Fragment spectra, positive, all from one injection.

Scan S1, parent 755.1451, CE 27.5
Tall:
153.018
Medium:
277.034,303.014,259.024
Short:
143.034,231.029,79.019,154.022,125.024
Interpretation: Ion formula C35H31O19+; adduct and structure open. Confidence 0.97.
Fragment ions: 79.019 = C5H3O+; 125.024 = C6H5O3+; 143.034 = C6H7O4+; 153.018 = C7H5O4+; 231.029 = C12H7O5+; 259.024 = C13H7O6+; 277.034 = C13H9O7+

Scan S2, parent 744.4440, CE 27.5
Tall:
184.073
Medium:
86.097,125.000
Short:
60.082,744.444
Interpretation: No confident match or formula.

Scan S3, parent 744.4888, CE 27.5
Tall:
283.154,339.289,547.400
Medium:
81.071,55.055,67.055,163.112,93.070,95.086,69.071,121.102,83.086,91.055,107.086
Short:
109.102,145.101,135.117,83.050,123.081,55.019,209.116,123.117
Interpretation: Ion C39H70NO12+, likely [M+NH4]+ of C39H66O12; structure open. Confidence 0.92.
Fragment ions: 55.019 = C3H3O+; 55.055 = C4H7+; 67.055 = C5H7+; 69.071 = C5H9+; 81.071 = C6H9+; 83.050 = C5H7O+; 83.086 = C6H11+; 91.055 = C7H7+; 93.070 = C7H9+; 95.086 = C7H11+; 107.086 = C8H11+; 109.102 = C8H13+; 121.102 = C9H13+; 123.081 = C8H11O+; 123.117 = C9H15+; 135.117 = C10H15+; 145.101 = C11H13+; 163.112 = C11H15O+; 283.154 = C15H23O5+; 339.289 = C21H39O3+; 547.400 = C33H55O6+

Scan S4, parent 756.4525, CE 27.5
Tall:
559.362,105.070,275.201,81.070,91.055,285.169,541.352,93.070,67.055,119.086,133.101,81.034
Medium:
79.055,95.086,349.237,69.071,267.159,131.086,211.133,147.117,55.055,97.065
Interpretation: Ion C39H66NO13+, likely [M+NH4]+ of C39H62O13; structure open. Confidence 0.92.
Fragment ions: 55.055 = C4H7+; 67.055 = C5H7+; 69.071 = C5H9+; 79.055 = C6H7+; 81.034 = C5H5O+; 81.070 = C6H9+; 91.055 = C7H7+; 93.070 = C7H9+; 95.086 = C7H11+; 97.065 = C6H9O+; 105.070 = C8H9+; 119.086 = C9H11+; 131.086 = C10H11+; 133.101 = C10H13+; 147.117 = C11H15+; 211.133 = C12H19O3+; 267.159 = C15H23O4+; 275.201 = C18H27O2+; 285.169 = C15H25O5+; 349.237 = C21H33O4+; 559.362 = C33H51O7+

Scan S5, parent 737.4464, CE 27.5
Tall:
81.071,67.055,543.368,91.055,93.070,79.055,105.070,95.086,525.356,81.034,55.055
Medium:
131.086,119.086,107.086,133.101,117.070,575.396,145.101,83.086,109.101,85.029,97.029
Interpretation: Ion formula C40H65O12+; adduct and structure open. Confidence 0.95.
Fragment ions: 55.055 = C4H7+; 67.055 = C5H7+; 79.055 = C6H7+; 81.034 = C5H5O+; 81.071 = C6H9+; 83.086 = C6H11+; 85.029 = C4H5O2+; 91.055 = C7H7+; 93.070 = C7H9+; 95.086 = C7H11+; 97.029 = C5H5O2+; 105.070 = C8H9+; 107.086 = C8H11+; 109.101 = C8H13+; 117.070 = C9H9+; 119.086 = C9H11+; 131.086 = C10H11+; 133.101 = C10H13+; 145.101 = C11H13+; 543.368 = C33H51O6+; 575.396 = C34H55O7+

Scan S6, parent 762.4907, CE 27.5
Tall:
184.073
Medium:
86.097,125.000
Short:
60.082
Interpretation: Unknown.

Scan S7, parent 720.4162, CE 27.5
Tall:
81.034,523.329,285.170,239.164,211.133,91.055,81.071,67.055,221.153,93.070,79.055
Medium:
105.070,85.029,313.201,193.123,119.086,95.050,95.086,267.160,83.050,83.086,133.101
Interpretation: Ion formula C35H62NO14+; adduct and structure open. Confidence 0.95.
Fragment ions: 67.055 = C5H7+; 79.055 = C6H7+; 81.034 = C5H5O+; 81.071 = C6H9+; 83.050 = C5H7O+; 83.086 = C6H11+; 85.029 = C4H5O2+; 91.055 = C7H7+; 93.070 = C7H9+; 95.050 = C6H7O+; 95.086 = C7H11+; 105.070 = C8H9+; 119.086 = C9H11+; 133.101 = C10H13+; 193.123 = C12H17O2+; 211.133 = C12H19O3+; 221.153 = C14H21O2+; 239.164 = C14H23O3+; 267.160 = C15H23O4+; 285.170 = C15H25O5+; 313.201 = C17H29O5+; 523.329 = C32H45NO5+•

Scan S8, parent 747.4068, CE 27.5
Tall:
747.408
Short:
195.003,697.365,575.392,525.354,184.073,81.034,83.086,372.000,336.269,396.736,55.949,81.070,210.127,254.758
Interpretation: Not annotated.

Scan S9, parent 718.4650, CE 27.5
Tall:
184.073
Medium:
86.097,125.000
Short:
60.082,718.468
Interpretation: Unknown.

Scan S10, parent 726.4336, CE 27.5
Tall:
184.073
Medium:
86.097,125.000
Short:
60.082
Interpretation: Not annotated.

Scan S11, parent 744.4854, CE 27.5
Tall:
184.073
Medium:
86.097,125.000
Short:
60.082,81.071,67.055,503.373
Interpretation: No confident match or formula.

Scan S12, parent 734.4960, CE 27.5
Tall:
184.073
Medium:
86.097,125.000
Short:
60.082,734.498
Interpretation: Ion C38H73NO10P+, likely [M+H]+ of C38H72NO10P; structure open. Class: Glycerophospholipids. Confidence 0.93.
Fragment ions: 60.082 = C3H10N+; 86.097 = C5H12N+; 125.000 = C2H6O4P+; 184.073 = C5H15NO4P+; 734.498 = precursor

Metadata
Species named by the depositors: Triadica sebifera
Instrument: Q Exactive
Title: Reference metabolome of Triadica sebifera, several tissues, redundant spectra removed
